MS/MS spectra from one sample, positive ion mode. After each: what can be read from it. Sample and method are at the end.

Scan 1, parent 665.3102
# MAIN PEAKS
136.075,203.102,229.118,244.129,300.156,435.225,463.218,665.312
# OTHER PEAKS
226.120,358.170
C30H45N6O11+; most likely C30H44N6O11 as [M+H]+. No structure assigned. Likely class: Polypeptides. (p = 0.91). Elutes at 231 s.
Candidates for C30H44N6O11 [M+H]+, with the chance of each: CC(C)CC(N)C(=O)NC(CC(=O)O)C(=O)NC(C)C(=O)NC(Cc1ccc(O)cc1)C(=O)N1CCCC1C(=O)NC(CO)C(=O)O (in silico): 10% | not listed: 90%
Peak formulas, by exact mass: m/z 136.075 C8H10NO+ | m/z 665.312 C30H45N6O11+ precursor

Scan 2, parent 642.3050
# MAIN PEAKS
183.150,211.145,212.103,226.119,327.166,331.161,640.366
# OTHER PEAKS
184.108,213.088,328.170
C27H44N7O11+; most likely C27H43N7O11 as [M+H]+. No structure assigned. (p = 0.92). Elutes at 248 s.
Peak formulas, by exact mass: m/z 183.150 C10H19N2O+ | m/z 184.108 C8H14N3O2+ | m/z 212.103 C9H14N3O3+

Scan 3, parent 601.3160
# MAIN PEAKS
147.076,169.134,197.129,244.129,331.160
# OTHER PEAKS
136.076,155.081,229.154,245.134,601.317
Ion formula C26H45N6O10+; adduct and structure open. Another ion of the same compound would help confirm this. (p = 0.94). Elutes at 223 s.
Peak formulas, by exact mass: m/z 136.076 C8H10NO+ | m/z 147.076 C5H11N2O3+ | m/z 155.081 C7H11N2O2+ | m/z 169.134 C9H17N2O+ | m/z 197.129 C10H17N2O2+ | m/z 229.154 C11H21N2O3+ | m/z 601.317 C26H45N6O10+ precursor

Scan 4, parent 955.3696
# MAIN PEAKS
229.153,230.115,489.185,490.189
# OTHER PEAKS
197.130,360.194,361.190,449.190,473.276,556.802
C44H60N4NaO18+; most likely C22H30N2O9 as [2M+Na]+. No structure assigned. Another ion of the same compound would help confirm this. (p = 0.92). Elutes at 398 s.

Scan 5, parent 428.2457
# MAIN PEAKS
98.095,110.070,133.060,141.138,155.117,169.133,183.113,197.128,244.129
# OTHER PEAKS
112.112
C19H34N5O6+; most likely C19H33N5O6 as [M+H]+. No structure assigned. (p = 0.93). Elutes at 220 s.
Peak formulas, by exact mass: m/z 98.095 C6H12N+ | m/z 110.070 C5H8N3+ | m/z 112.112 C7H14N+ | m/z 133.060 C4H9N2O3+ | m/z 141.138 C8H17N2+ | m/z 155.117 C8H15N2O+ | m/z 169.133 C9H17N2O+ | m/z 183.113 C9H15N2O2+ | m/z 197.128 C10H17N2O2+ | m/z 244.129 C10H18N3O4+

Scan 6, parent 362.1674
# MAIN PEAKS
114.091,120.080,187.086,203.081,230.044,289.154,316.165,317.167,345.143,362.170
C18H24N3O5+; most likely C18H23N3O5 as [M+H]+. No structure assigned. Likely class: Carboxylic acids and derivatives. (p = 0.92). Elutes at 316 s.
Peak formulas, by exact mass: m/z 114.091 C6H12NO+ | m/z 187.086 C11H11N2O+ | m/z 203.081 C11H11N2O2+ | m/z 230.044 C12H8NO4+ | m/z 289.154 C16H21N2O3+ (loss of C2H3NO2) | m/z 316.165 C17H22N3O3+ (loss of CH2O2) | m/z 345.143 C18H21N2O5+ (loss of NH3) | m/z 362.170 C18H24N3O5+ precursor

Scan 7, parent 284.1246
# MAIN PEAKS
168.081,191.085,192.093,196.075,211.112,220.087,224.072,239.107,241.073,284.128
Level 4: C17H17NO3 | [M+H]+. Elutes at 606 s.
Peak formulas, by exact mass: m/z 168.081 C12H10N+ | m/z 191.085 C15H11+ (loss of C2H7NO3) | m/z 196.075 C13H10NO+ (loss of C4H8O2) | m/z 211.112 C15H15O+ (loss of C2H3NO2) | m/z 224.072 C14H10NO2+ (loss of C3H8O) | m/z 239.107 C16H15O2+ (loss of CH3NO) | m/z 284.128 C17H18NO3+ precursor

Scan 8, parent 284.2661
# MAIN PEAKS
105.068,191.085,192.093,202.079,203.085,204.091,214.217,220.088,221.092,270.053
No annotation. Elutes at 504 s.

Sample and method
Sample origin: Photorhabdus or Xenorhabdus
MS platform: impact
Preparation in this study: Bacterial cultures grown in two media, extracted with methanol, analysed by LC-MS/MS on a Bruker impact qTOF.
Extract: methanol
Material: bacterial culture extract
Method: Bruker impact qTOF LC-MS/MS
Data set: PhotoXeno Thai screen
Accession: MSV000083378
